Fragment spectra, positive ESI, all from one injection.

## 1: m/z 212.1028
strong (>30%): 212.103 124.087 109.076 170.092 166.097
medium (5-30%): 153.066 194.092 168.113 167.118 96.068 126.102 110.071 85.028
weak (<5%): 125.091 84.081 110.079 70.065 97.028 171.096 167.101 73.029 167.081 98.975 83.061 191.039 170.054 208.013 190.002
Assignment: Formula C9H13N3O3, ion [M+H]+. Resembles N-Acetyl-3-methylhistidine (n1(C)cncc1CC(NC(C)=O)C(=O)O) but not peak for peak; possibly an isomer. Class: Organic acids and derivatives > Carboxylic acids and derivatives. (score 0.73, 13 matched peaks). RT = 0.3 min.
Peak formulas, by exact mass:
83.061 = C4H7N2+ loss of C5H7NO3
109.076 = C6H9N2+ loss of C3H5NO3
124.087 = C6H10N3+ loss of C3H4O3
126.102 = C6H12N3+ loss of C3H2O3
153.066 = C7H9N2O2+ loss of C2H5NO
166.097 = C8H12N3O+ loss of CH2O2
168.113 = C8H14N3O+ loss of CO2
170.092 = C7H12N3O2+ loss of C2H2O
194.092 = C9H12N3O2+ loss of H2O
212.103 = C9H14N3O3+ precursor

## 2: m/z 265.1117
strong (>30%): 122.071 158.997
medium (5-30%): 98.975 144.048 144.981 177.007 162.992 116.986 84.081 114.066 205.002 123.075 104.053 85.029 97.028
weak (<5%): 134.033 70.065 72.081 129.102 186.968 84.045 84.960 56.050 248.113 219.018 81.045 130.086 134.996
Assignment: The ion is C12H17N4OS+. Class: Diazines. Estimated probability 1.00. RT = 0.3 min.
Peak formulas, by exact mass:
70.065 = C4H8N+ loss of C8H9N3OS
72.081 = C4H10N+ loss of C8H7N3OS
84.081 = C5H10N+ loss of C7H7N3OS
104.053 = C4H10NS+ loss of C8H7N3O
114.066 = C4H8N3O+ loss of C8H9NS
122.071 = C6H8N3+ loss of C6H9NOS
129.102 = C6H13N2O+ loss of C6H4N2S
144.048 = C6H10NOS+ loss of C6H7N3

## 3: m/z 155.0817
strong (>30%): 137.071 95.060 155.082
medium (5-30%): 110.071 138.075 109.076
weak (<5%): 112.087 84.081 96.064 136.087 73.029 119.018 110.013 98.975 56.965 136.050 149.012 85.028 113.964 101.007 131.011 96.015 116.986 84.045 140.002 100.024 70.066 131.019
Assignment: Ion C7H11N2O2+, likely [M+H]+ of C7H10N2O2; structure open. Estimated probability 0.97. RT = 0.3 min.
Peak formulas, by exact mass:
95.060 = C5H7N2+ loss of C2H4O2
109.076 = C6H9N2+ loss of CH2O2
137.071 = C7H9N2O+ loss of H2O
155.082 = C7H11N2O2+ precursor
Structure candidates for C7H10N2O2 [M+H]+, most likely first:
3-(1-methylimidazol-4-yl)propanoic acid, Cn1cnc(CCC(=O)O)c1 (10%)
none of these (90%)

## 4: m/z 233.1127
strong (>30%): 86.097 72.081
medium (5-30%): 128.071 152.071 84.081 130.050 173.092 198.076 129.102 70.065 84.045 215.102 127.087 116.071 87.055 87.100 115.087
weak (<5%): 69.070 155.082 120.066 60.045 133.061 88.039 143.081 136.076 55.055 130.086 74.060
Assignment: Ion C9H17N2O5+, likely [M+H]+ of C9H16N2O5; structure open. Class: Carboxylic acids and derivatives. Estimated probability 0.95. RT = 0.3 min.
Peak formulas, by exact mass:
60.045 = C2H6NO+ loss of C7H11NO4
69.070 = C5H9+ loss of C4H8N2O5
70.065 = C4H8N+ loss of C5H9NO5
72.081 = C4H10N+ loss of C5H7NO5
84.045 = C4H6NO+ loss of C5H11NO4
84.081 = C5H10N+ loss of C4H7NO5
86.097 = C5H12N+ loss of C4H5NO5
87.055 = C3H7N2O+ loss of C6H10O4
115.087 = C5H11N2O+ loss of C4H6O4
116.071 = C5H10NO2+ loss of C4H7NO3
120.066 = C4H10NO3+ loss of C5H7NO2
127.087 = C6H11N2O+ loss of C3H6O4
128.071 = C6H10NO2+ loss of C3H7NO3
129.102 = C6H13N2O+ loss of C3H4O4
130.050 = C5H8NO3+ loss of C4H9NO2
152.071 = C8H10NO2+ loss of CH7NO3
155.082 = C7H11N2O2+ loss of C2H6O3
173.092 = C7H13N2O3+ loss of C2H4O2
198.076 = C9H12NO4+ loss of H2O + NH3
215.102 = C9H15N2O4+ loss of H2O

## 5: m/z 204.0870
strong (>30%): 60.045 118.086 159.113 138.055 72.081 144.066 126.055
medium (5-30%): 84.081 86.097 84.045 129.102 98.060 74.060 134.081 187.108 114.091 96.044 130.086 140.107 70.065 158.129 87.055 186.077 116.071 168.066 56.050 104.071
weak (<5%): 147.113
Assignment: The ion is C8H14NO5+. Class: Organooxygen compounds. Possibly formed in the source. Estimated probability 1.00. RT = 0.4 min.
Peak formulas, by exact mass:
56.050 = C3H6N+ loss of C5H8O5
60.045 = C2H6NO+ loss of C6H8O4
70.065 = C4H8N+ loss of C4H6O5
72.081 = C4H10N+ loss of C4H4O5
74.060 = C3H8NO+ loss of C5H6O4
84.045 = C4H6NO+ loss of C4H8O4
84.081 = C5H10N+ loss of C3H4O5
86.097 = C5H12N+ loss of C3H2O5
96.044 = C5H6NO+ loss of C3H8O4
98.060 = C5H8NO+ loss of C3H6O4
104.071 = C4H10NO2+ loss of C4H4O3
114.091 = C6H12NO+ loss of C2H2O4
116.071 = C5H10NO2+ loss of C3H4O3
118.086 = C5H12NO2+ loss of C3H2O3
126.055 = C6H8NO2+ loss of C2H6O3
130.086 = C6H12NO2+ loss of C2H2O3
134.081 = C5H12NO3+ loss of C3H2O2
138.055 = C7H8NO2+ loss of CH6O3
144.066 = C6H10NO3+ loss of C2H4O2
168.066 = C8H10NO3+ loss of 2 H2O

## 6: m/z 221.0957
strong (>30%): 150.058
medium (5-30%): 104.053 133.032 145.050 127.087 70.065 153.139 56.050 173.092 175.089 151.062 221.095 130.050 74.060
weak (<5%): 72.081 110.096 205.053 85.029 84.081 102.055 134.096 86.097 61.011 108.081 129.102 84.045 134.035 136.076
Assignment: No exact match. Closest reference: Glycyl-dl-methionine, CSCCC(NC(=O)CN)C(=O)O ([M+H]+ 207.0798), shifted by +14.0157 (+CH2). Formula C8H16N2O3S, [M+H]+. Probably one more CH2 (methylated form or homolog); the site is not known. The link is tentative. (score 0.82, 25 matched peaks). RT = 0.4 min.
Peak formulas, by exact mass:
56.050 = C3H6N+ loss of C5H11NO3S
61.011 = C2H5S+ loss of C6H12N2O3
70.065 = C4H8N+ loss of C4H9NO3S
72.081 = C4H10N+ loss of C4H7NO3S
74.060 = C3H8NO+ loss of C5H9NO2S
84.045 = C4H6NO+ loss of C4H11NO2S
84.081 = C5H10N+ loss of C3H7NO3S
86.097 = C5H12N+ loss of C3H5NO3S
102.055 = C4H8NO2+ loss of C4H9NOS
104.053 = C4H10NS+ loss of C4H7NO3
110.096 = C7H12N+ loss of CH5NO3S
127.087 = C6H11N2O+ loss of C2H6O2S
129.102 = C6H13N2O+ loss of C2H4O2S
130.050 = C5H8NO3+ loss of C3H9NS
133.032 = C5H9O2S+ loss of C3H8N2O
136.076 = C8H10NO+ loss of H7NO2S
150.058 = C5H12NO2S+ loss of C3H5NO
173.092 = C7H13N2O3+ loss of CH4S
175.089 = C7H15N2OS+ loss of CH2O2
221.095 = C8H17N2O3S+ precursor

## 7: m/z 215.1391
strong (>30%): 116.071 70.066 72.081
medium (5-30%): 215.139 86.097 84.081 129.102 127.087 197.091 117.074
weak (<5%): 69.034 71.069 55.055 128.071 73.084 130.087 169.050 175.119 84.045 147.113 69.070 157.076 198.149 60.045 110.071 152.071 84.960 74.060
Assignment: The ion is C10H19N2O3+. Class: Carboxylic acids and derivatives. Estimated probability 1.00. RT = 0.4 min.
Peak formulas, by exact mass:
69.034 = C4H5O+ loss of C6H14N2O2
70.066 = C4H8N+ loss of C6H11NO3
72.081 = C4H10N+ loss of C6H9NO3
84.081 = C5H10N+ loss of C5H9NO3
86.097 = C5H12N+ loss of C5H7NO3
116.071 = C5H10NO2+ loss of C5H9NO
127.087 = C6H11N2O+ loss of C4H8O2
129.102 = C6H13N2O+ loss of C4H6O2
215.139 = C10H19N2O3+ precursor

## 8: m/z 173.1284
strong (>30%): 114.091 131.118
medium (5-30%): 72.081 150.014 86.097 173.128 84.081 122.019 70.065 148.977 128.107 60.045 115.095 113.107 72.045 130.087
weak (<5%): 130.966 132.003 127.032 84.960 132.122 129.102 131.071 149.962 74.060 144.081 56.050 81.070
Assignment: The ion is C8H17N2O2+. Class: Carboxylic acids and derivatives. Possibly formed in the source. Estimated probability 1.00. RT = 0.5 min.
Peak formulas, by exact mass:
60.045 = C2H6NO+ loss of C6H11NO
70.065 = C4H8N+ loss of C4H9NO2
72.045 = C3H6NO+ loss of C5H11NO
72.081 = C4H10N+ loss of C4H7NO2
84.081 = C5H10N+ loss of C3H7NO2
86.097 = C5H12N+ loss of C3H5NO2
113.107 = C6H13N2+ loss of C2H4O2
114.091 = C6H12NO+ loss of C2H5NO
128.107 = C7H14NO+ loss of CH3NO
130.087 = C6H12NO2+ loss of C2H5N
131.118 = C6H15N2O+ loss of C2H2O
173.128 = C8H17N2O2+ precursor

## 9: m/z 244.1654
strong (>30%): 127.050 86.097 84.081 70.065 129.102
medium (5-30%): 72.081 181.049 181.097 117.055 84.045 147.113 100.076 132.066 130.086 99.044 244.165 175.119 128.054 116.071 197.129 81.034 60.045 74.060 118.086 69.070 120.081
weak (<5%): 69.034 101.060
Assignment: Ion C11H22N3O3+, likely [M+H]+ of C11H21N3O3; structure open. Class: Carboxylic acids and derivatives. Estimated probability 0.94. RT = 0.5 min.
Peak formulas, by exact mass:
60.045 = C2H6NO+ loss of C9H16N2O2
69.034 = C4H5O+ loss of C7H17N3O2
69.070 = C5H9+ loss of C6H13N3O3
70.065 = C4H8N+ loss of C7H14N2O3
72.081 = C4H10N+ loss of C7H12N2O3
74.060 = C3H8NO+ loss of C8H14N2O2
81.034 = C5H5O+ loss of C6H17N3O2
84.045 = C4H6NO+ loss of C7H16N2O2
84.081 = C5H10N+ loss of C6H12N2O3
86.097 = C5H12N+ loss of C6H10N2O3
99.044 = C5H7O2+ loss of C6H15N3O
100.076 = C5H10NO+ loss of C6H12N2O2
101.060 = C5H9O2+ loss of C6H13N3O
116.071 = C5H10NO2+ loss of C6H12N2O
117.055 = C5H9O3+ loss of C6H13N3
118.086 = C5H12NO2+ loss of C6H10N2O
120.081 = C8H10N+ loss of C3H12N2O3
127.050 = C5H7N2O2+ loss of C6H15NO
129.102 = C6H13N2O+ loss of C5H9NO2
130.086 = C6H12NO2+ loss of C5H10N2O
132.066 = C5H10NO3+ loss of C6H12N2
147.113 = C6H15N2O2+ loss of C5H7NO
181.097 = C9H13N2O2+ loss of C2H9NO
197.129 = C10H17N2O2+ loss of CH5NO
244.165 = C11H22N3O3+ precursor

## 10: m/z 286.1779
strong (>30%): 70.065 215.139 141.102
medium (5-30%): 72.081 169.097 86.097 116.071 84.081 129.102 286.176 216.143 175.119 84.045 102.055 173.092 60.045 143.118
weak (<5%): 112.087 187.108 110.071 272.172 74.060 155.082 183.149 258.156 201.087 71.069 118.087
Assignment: Ion C13H24N3O4+, likely [M+H]+ of C13H23N3O4; structure open. Class: Carboxylic acids and derivatives. Estimated probability 0.97. RT = 0.5 min.
Peak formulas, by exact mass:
60.045 = C2H6NO+
70.065 = C4H8N+
72.081 = C4H10N+
84.045 = C4H6NO+
84.081 = C5H10N+
86.097 = C5H12N+
102.055 = C4H8NO2+ loss of C9H16N2O2
110.071 = C5H8N3+ loss of C8H16O4
112.087 = C5H10N3+ loss of C8H14O4
116.071 = C5H10NO2+ loss of C8H14N2O2
129.102 = C6H13N2O+ loss of C7H11NO3
141.102 = C7H13N2O+ loss of C6H11NO3
143.118 = C7H15N2O+ loss of C6H9NO3
169.097 = C8H13N2O2+ loss of C5H11NO2
173.092 = C7H13N2O3+ loss of C6H11NO
187.108 = C8H15N2O3+ loss of C5H9NO
215.139 = C10H19N2O3+ loss of C3H5NO
286.176 = C13H24N3O4+ precursor
Structure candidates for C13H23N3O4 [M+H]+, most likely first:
Ala-Val-Pro, CC(N)C(=O)NC(C(=O)N1CCCC1C(=O)O)C(C)C (30%)
none of these (70%)

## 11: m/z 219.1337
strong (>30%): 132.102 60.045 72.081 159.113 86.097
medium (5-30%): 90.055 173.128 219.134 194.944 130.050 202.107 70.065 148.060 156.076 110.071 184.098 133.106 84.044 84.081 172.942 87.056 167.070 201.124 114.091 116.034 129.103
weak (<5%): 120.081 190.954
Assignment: The ion is C9H19N2O4+. Class: Carboxylic acids and derivatives. Estimated probability 1.00. RT = 0.7 min.
Peak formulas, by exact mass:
60.045 = C2H6NO+ loss of C7H13NO3
70.065 = C4H8N+ loss of C5H11NO4
72.081 = C4H10N+ loss of C5H9NO4
84.044 = C4H6NO+ loss of C5H13NO3
84.081 = C5H10N+ loss of C4H9NO4
86.097 = C5H12N+ loss of C4H7NO4
87.056 = C3H7N2O+ loss of C6H12O3
90.055 = C3H8NO2+ loss of C6H11NO2
114.091 = C6H12NO+ loss of C3H7NO3
116.034 = C4H6NO3+ loss of C5H13NO
120.081 = C8H10N+ loss of CH9NO4
129.103 = C6H13N2O+ loss of C3H6O3
130.050 = C5H8NO3+ loss of C4H11NO
132.102 = C6H14NO2+ loss of C3H5NO2
148.060 = C5H10NO4+ loss of C4H9N
159.113 = C7H15N2O2+ loss of C2H4O2
173.128 = C8H17N2O2+ loss of CH2O2
184.098 = C9H14NO3+ loss of H2O + NH3
201.124 = C9H17N2O3+ loss of H2O
202.107 = C9H16NO4+ loss of NH3
219.134 = C9H19N2O4+ precursor

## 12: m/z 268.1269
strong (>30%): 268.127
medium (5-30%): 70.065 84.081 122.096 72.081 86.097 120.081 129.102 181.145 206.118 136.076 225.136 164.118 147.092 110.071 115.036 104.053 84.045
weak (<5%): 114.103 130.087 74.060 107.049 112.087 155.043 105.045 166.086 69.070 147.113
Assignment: Ion C10H19N3NaO4+, likely [M+Na]+ of C10H19N3O4; structure open. Class: Carboxylic acids and derivatives. This ion alone may not settle the call. Estimated probability 0.92. RT = 0.7 min.
Peak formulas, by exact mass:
69.070 = C5H9+ loss of C5H10N3NaO4
70.065 = C4H8N+ loss of C6H11N2NaO4
72.081 = C4H10N+ loss of C6H9N2NaO4
74.060 = C3H8NO+ loss of C7H11N2NaO3
84.045 = C4H6NO+ loss of C6H13N2NaO3
84.081 = C5H10N+ loss of C5H9N2NaO4
86.097 = C5H12N+ loss of C5H7N2NaO4
105.045 = C6H5N2+ loss of C4H14NNaO4
107.049 = C7H7O+ loss of C3H12N3NaO3
110.071 = C5H8N3+ loss of C5H11NaO4
112.087 = C5H10N3+ loss of C5H9NaO4
114.103 = C5H12N3+ loss of C5H7NaO4
115.036 = C3H8NaO3+ loss of C7H11N3O
120.081 = C8H10N+ loss of C2H9N2NaO4
122.096 = C8H12N+ loss of C2H7N2NaO4
129.102 = C6H13N2O+ loss of C4H6NNaO3
130.087 = C6H12NO2+ loss of C4H7N2NaO2
136.076 = C8H10NO+ loss of C2H9N2NaO3
147.092 = C9H11N2+ loss of CH8NNaO4
147.113 = C6H15N2O2+ loss of C4H4NNaO2
155.043 = C4H8N2NaO3+ loss of C6H11NO
164.118 = C9H14N3+ loss of CH5NaO4
166.086 = C9H12NO2+ loss of CH7N2NaO2
268.127 = C10H19N3NaO4+ precursor

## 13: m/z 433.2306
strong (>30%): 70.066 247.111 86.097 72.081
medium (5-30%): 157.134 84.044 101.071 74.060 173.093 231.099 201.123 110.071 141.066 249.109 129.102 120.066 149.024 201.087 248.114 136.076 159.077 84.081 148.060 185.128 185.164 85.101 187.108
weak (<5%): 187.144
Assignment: Ion C18H33N4O8+, likely [M+H]+ of C18H32N4O8; structure open. Estimated probability 0.92. RT = 0.8 min.
Peak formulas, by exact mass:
70.066 = C4H8N+
72.081 = C4H10N+
74.060 = C3H8NO+
84.044 = C4H6NO+
84.081 = C5H10N+
85.101 = C6H13+
86.097 = C5H12N+
101.071 = C4H9N2O+
110.071 = C5H8N3+
120.066 = C4H10NO3+
129.102 = C6H13N2O+
136.076 = C8H10NO+
141.066 = C6H9N2O2+
149.024 = C8H5O3+
157.134 = C8H17N2O+
159.077 = C6H11N2O3+
173.093 = C7H13N2O3+
185.128 = C9H17N2O2+
185.164 = C10H21N2O+
187.108 = C8H15N2O3+
187.144 = C9H19N2O2+
201.087 = C8H13N2O4+
201.123 = C9H17N2O3+
231.099 = C9H15N2O5+
249.109 = C9H17N2O6+ loss of C9H16N2O2

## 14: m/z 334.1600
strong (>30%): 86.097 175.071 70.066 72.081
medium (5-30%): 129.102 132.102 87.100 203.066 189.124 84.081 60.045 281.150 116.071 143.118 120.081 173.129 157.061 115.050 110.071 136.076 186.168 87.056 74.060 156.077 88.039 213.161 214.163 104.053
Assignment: Ion C13H24N3O7+, likely [M+H]+ of C13H23N3O7; structure open. Class: Polypeptides. Estimated probability 0.95. RT = 0.8 min.
Peak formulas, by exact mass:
60.045 = C2H6NO+
70.066 = C4H8N+
72.081 = C4H10N+
74.060 = C3H8NO+
84.081 = C5H10N+
86.097 = C5H12N+
87.056 = C3H7N2O+
88.039 = C3H6NO2+
110.071 = C5H8N3+
115.050 = C4H7N2O2+
116.071 = C5H10NO2+
120.081 = C8H10N+
129.102 = C6H13N2O+
132.102 = C6H14NO2+
136.076 = C8H10NO+ loss of C5H14N2O6
143.118 = C7H15N2O+ loss of C6H9NO6
156.077 = C6H10N3O2+ loss of C7H14O5
157.061 = C6H9N2O3+ loss of C7H15NO4
173.129 = C8H17N2O2+ loss of C5H7NO5
175.071 = C6H11N2O4+ loss of C7H13NO3
189.124 = C8H17N2O3+ loss of C5H7NO4
203.066 = C7H11N2O5+ loss of C6H13NO2
213.161 = C11H21N2O2+ loss of C2H3NO5

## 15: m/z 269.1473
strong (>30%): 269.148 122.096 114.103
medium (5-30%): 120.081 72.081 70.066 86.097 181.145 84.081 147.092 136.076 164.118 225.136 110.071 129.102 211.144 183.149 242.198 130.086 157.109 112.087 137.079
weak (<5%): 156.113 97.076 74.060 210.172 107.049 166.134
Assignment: Ion C11H22N2NaO4+, likely [M+Na]+ of C11H22N2O4; structure open. This ion alone may not settle the call. Estimated probability 0.93. RT = 0.9 min.
Peak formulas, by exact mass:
70.066 = C4H8N+ loss of C7H14NNaO4
72.081 = C4H10N+ loss of C7H12NNaO4
74.060 = C3H8NO+ loss of C8H14NNaO3
84.081 = C5H10N+ loss of C6H12NNaO4
86.097 = C5H12N+ loss of C6H10NNaO4
97.076 = C5H9N2+ loss of C6H13NaO4
107.049 = C7H7O+ loss of C4H15N2NaO3
120.081 = C8H10N+ loss of C3H12NNaO4
122.096 = C8H12N+ loss of C3H10NNaO4
129.102 = C6H13N2O+ loss of C5H9NaO3
130.086 = C6H12NO2+ loss of C5H10NNaO2
136.076 = C8H10NO+ loss of C3H12NNaO3
147.092 = C9H11N2+ loss of C2H11NaO4
183.149 = C10H19N2O+ loss of CH3NaO3
211.144 = C11H19N2O2+ loss of H3NaO2
269.148 = C11H22N2NaO4+ precursor

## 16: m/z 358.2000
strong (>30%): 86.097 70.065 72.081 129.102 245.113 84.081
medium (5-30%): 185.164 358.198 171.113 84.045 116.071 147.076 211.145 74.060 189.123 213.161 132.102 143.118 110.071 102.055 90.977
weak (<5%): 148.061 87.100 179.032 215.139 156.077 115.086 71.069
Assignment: Ion C16H28N3O6+, likely [M+H]+ of C16H27N3O6; structure open. Estimated probability 0.94. RT = 1.1 min.
Peak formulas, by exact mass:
70.065 = C4H8N+
72.081 = C4H10N+
74.060 = C3H8NO+
84.045 = C4H6NO+
84.081 = C5H10N+
86.097 = C5H12N+
102.055 = C4H8NO2+
110.071 = C5H8N3+
115.086 = C5H11N2O+
116.071 = C5H10NO2+
129.102 = C6H13N2O+
132.102 = C6H14NO2+
143.118 = C7H15N2O+
147.076 = C5H11N2O3+
148.061 = C5H10NO4+
156.077 = C6H10N3O2+
171.113 = C8H15N2O2+ loss of C8H13NO4
185.164 = C10H21N2O+ loss of C6H7NO5
189.123 = C8H17N2O3+ loss of C8H11NO3
211.145 = C11H19N2O2+ loss of C5H9NO4
213.161 = C11H21N2O2+ loss of C5H7NO4
215.139 = C10H19N2O3+ loss of C6H9NO3
245.113 = C10H17N2O5+ loss of C6H11NO
358.198 = C16H28N3O6+ precursor

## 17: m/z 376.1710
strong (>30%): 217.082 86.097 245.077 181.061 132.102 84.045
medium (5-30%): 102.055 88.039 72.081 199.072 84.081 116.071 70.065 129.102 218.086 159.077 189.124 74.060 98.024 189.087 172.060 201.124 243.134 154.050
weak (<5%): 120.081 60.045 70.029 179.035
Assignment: Ion C15H26N3O8+, likely [M+H]+ of C15H25N3O8; structure open. Estimated probability 0.96. RT = 1.1 min.
Peak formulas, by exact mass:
60.045 = C2H6NO+
70.029 = C3H4NO+
70.065 = C4H8N+
72.081 = C4H10N+
74.060 = C3H8NO+
84.045 = C4H6NO+
84.081 = C5H10N+
86.097 = C5H12N+
88.039 = C3H6NO2+
98.024 = C4H4NO2+
102.055 = C4H8NO2+
116.071 = C5H10NO2+
120.081 = C8H10N+
129.102 = C6H13N2O+
132.102 = C6H14NO2+
154.050 = C7H8NO3+
159.077 = C6H11N2O3+
172.060 = C7H10NO4+
179.035 = C9H7O4+ loss of C6H19N3O4
181.061 = C8H9N2O3+ loss of C7H17NO5
189.087 = C7H13N2O4+ loss of C8H13NO4
189.124 = C8H17N2O3+ loss of C7H9NO5
199.072 = C8H11N2O4+ loss of C7H15NO4
201.124 = C9H17N2O3+ loss of C6H9NO5
217.082 = C8H13N2O5+ loss of C7H13NO3
243.134 = C11H19N2O4+ loss of C4H7NO4
245.077 = C9H13N2O6+ loss of C6H13NO2
Structure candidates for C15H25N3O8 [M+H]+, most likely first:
Asp-Glu-Leu, CC(C)CC(NC(=O)C(CCC(=O)O)NC(=O)C(N)CC(=O)O)C(=O)O (10%)
Asp-Glu-Ile, CCC(C)C(NC(=O)C(CCC(=O)O)NC(=O)C(N)CC(=O)O)C(=O)O (7%)
Glu-Asp-Ile, CCC(C)C(NC(=O)C(CC(=O)O)NC(=O)C(N)CCC(=O)O)C(=O)O (4%)
none of these (79%)

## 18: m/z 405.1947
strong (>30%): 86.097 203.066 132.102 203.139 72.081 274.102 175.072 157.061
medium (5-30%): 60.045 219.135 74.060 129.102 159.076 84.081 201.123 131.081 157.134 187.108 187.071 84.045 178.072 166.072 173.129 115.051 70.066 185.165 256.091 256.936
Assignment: Ion C16H29N4O8+, likely [M+H]+ of C16H28N4O8; structure open. Class: Polypeptides. Estimated probability 0.98. RT = 1.2 min.
Peak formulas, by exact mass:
60.045 = C2H6NO+
70.066 = C4H8N+
72.081 = C4H10N+
74.060 = C3H8NO+
84.045 = C4H6NO+
84.081 = C5H10N+
86.097 = C5H12N+
115.051 = C4H7N2O2+
129.102 = C6H13N2O+
131.081 = C5H11N2O2+
132.102 = C6H14NO2+
157.061 = C6H9N2O3+
157.134 = C8H17N2O+
159.076 = C6H11N2O3+
166.072 = C5H12NO5+
173.129 = C8H17N2O2+
175.072 = C6H11N2O4+
178.072 = C6H12NO5+
185.165 = C10H21N2O+
187.071 = C7H11N2O4+
187.108 = C8H15N2O3+
201.123 = C9H17N2O3+
203.066 = C7H11N2O5+
203.139 = C9H19N2O3+
219.135 = C9H19N2O4+ loss of C7H10N2O4
274.102 = C10H16N3O6+ loss of C6H13NO2

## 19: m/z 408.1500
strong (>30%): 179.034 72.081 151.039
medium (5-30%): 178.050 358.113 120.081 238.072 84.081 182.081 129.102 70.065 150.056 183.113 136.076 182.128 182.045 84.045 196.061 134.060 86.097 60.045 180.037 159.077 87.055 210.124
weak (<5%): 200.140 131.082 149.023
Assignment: Ion C16H26NO11+, likely [M+H]+ of C16H25NO11; structure open. Class: Organooxygen compounds. Estimated probability 0.92. RT = 1.2 min.
Peak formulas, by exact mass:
60.045 = C2H6NO+
70.065 = C4H8N+
72.081 = C4H10N+
84.045 = C4H6NO+
84.081 = C5H10N+
86.097 = C5H12N+
120.081 = C8H10N+
134.060 = C8H8NO+
136.076 = C8H10NO+
149.023 = C8H5O3+
150.056 = C8H8NO2+
151.039 = C8H7O3+
178.050 = C9H8NO3+
179.034 = C9H7O4+
182.045 = C8H8NO4+
182.081 = C9H12NO3+
196.061 = C9H10NO4+
358.113 = C15H20NO9+ loss of CH6O2
Structure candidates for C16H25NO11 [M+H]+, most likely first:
COC1(C(=O)O)CC(O)C(NC(C)=O)C(C(OC(C)=O)C(O)COC(C)=O)O1 (in silico) (6%)
COC1(C(=O)O)CC(OC(C)=O)C(NC(C)=O)C(C(O)C(O)COC(C)=O)O1 (3%)
COC(COC(C)=O)C(OC(C)=O)C1OC(O)(C(=O)O)CC(O)C1NC(C)=O (in silico) (3%)
none of these (88%)

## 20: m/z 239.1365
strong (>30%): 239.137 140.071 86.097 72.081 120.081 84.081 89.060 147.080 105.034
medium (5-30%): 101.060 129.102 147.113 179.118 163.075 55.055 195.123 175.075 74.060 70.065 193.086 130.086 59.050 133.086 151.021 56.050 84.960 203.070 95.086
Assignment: Ion C10H20N2NaO3+, likely [M+Na]+ of C10H20N2O3; structure open. Class: Carboxylic acids and derivatives. This ion alone may not settle the call. Estimated probability 0.90. RT = 1.2 min.
Peak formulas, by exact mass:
55.055 = C4H7+ loss of C6H13N2NaO3
56.050 = C3H6N+ loss of C7H14NNaO3
59.050 = C3H7O+ loss of C7H13N2NaO2
70.065 = C4H8N+ loss of C6H12NNaO3
72.081 = C4H10N+ loss of C6H10NNaO3
74.060 = C3H8NO+ loss of C7H12NNaO2
84.081 = C5H10N+ loss of C5H10NNaO3
86.097 = C5H12N+ loss of C5H8NNaO3
89.060 = C4H9O2+ loss of C6H11N2NaO
95.086 = C7H11+ loss of C3H9N2NaO3
101.060 = C5H9O2+ loss of C5H11N2NaO
105.034 = C7H5O+ loss of C3H15N2NaO2
120.081 = C8H10N+ loss of C2H10NNaO3
129.102 = C6H13N2O+ loss of C4H7NaO2
130.086 = C6H12NO2+ loss of C4H8NNaO
133.086 = C6H13O3+ loss of C4H7N2Na
140.071 = C7H10NO2+ loss of C3H10NNaO
147.080 = C10H11O+ loss of H9N2NaO2
147.113 = C6H15N2O2+ loss of C4H5NaO
179.118 = C10H15N2O+ loss of H5NaO2
239.137 = C10H20N2NaO3+ precursor

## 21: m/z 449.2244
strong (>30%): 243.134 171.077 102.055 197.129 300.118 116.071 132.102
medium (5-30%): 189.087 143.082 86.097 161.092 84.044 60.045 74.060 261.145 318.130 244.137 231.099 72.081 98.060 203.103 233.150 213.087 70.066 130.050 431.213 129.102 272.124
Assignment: Ion C18H33N4O9+, likely [M+H]+ of C18H32N4O9; structure open. Estimated probability 0.95. RT = 1.4 min.
Peak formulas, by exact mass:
60.045 = C2H6NO+
70.066 = C4H8N+
72.081 = C4H10N+
74.060 = C3H8NO+
84.044 = C4H6NO+
86.097 = C5H12N+
98.060 = C5H8NO+
102.055 = C4H8NO2+
116.071 = C5H10NO2+
129.102 = C6H13N2O+
130.050 = C5H8NO3+
132.102 = C6H14NO2+
143.082 = C6H11N2O2+
161.092 = C6H13N2O3+
171.077 = C7H11N2O3+
189.087 = C7H13N2O4+
197.129 = C10H17N2O2+
203.103 = C8H15N2O4+
213.087 = C9H13N2O4+
231.099 = C9H15N2O5+
233.150 = C10H21N2O4+
243.134 = C11H19N2O4+
261.145 = C11H21N2O5+ loss of C7H12N2O4
272.124 = C11H18N3O5+ loss of C7H15NO4
300.118 = C12H18N3O6+ loss of C6H15NO3
318.130 = C12H20N3O7+ loss of C6H13NO2
431.213 = C18H31N4O8+ loss of H2O
Structure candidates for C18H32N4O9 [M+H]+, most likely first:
CC(C)CC(NC(=O)C(CCC(=O)O)NC(=O)C(NC(=O)C(N)CO)C(C)O)C(=O)O (in silico) (12%)
CCC(C)C(NC(=O)C(CCC(=O)O)NC(=O)C(NC(=O)C(N)CO)C(C)O)C(=O)O (in silico) (3%)
none of these (85%)

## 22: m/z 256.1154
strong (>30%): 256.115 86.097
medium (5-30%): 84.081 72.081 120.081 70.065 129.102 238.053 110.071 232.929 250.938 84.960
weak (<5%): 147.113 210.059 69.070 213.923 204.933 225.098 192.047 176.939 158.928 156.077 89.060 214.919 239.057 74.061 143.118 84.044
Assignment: Ion C10H19NNaO5+, likely [M+Na]+ of C10H19NO5; structure open. This ion alone may not settle the call. Estimated probability 0.92. RT = 1.6 min.
Peak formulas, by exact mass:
69.070 = C5H9+ loss of C5H10NNaO5
70.065 = C4H8N+ loss of C6H11NaO5
72.081 = C4H10N+ loss of C6H9NaO5
74.061 = C3H8NO+ loss of C7H11NaO4
84.044 = C4H6NO+ loss of C6H13NaO4
84.081 = C5H10N+ loss of C5H9NaO5
86.097 = C5H12N+ loss of C5H7NaO5
89.060 = C4H9O2+ loss of C6H10NNaO3
120.081 = C8H10N+ loss of C2H9NaO5
256.115 = C10H19NNaO5+ precursor

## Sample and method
Source: Rattus norvegicus
Instrument: Q Exactive
Material: feces
Project: ONR RatStudy
MassIVE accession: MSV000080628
